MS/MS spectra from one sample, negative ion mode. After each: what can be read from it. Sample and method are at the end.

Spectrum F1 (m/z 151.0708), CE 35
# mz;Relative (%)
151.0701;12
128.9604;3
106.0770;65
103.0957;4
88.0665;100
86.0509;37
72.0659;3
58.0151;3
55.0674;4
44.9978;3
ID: No annotation. Retention 397 s.

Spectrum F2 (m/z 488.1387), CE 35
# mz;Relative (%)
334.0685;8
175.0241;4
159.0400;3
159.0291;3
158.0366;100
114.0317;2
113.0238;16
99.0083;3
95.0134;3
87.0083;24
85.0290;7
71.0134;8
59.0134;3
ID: Composition C24H26NO8S-; not identified further. Likely class: Organooxygen compounds. Retention 398 s.
Peak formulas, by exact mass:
- 71.0134 C3H3O2-
- 85.0290 C4H5O2-
- 87.0083 C3H3O3-
- 113.0238 C5H5O3-
- 158.0366 C10H6O2-•

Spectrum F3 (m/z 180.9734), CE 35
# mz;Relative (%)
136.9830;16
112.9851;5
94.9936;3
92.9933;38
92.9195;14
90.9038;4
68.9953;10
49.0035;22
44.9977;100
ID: No annotation. Retention 418 s.

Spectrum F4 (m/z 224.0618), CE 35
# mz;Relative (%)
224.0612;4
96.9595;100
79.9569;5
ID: Not annotated. Retention 457 s.

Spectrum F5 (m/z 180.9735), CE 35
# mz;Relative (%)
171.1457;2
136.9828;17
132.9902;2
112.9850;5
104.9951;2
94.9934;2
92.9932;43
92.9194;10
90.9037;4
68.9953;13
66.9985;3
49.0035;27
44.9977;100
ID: Not annotated. Retention 447 s.

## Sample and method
Sample origin: Homo sapiens
Instrument: Thermo Orbitrap Fusion Lumos Tribrid
Preparation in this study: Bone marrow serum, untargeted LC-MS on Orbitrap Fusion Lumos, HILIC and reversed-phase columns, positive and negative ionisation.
Sample metadata: treatment: CD19 CAR T cell therapy; clinical group: leukemia, short-term responder to CD19 CAR T therapy; method: reversed-phase negative; material: bone marrow serum; time: day 28 after CAR T infusion
Project: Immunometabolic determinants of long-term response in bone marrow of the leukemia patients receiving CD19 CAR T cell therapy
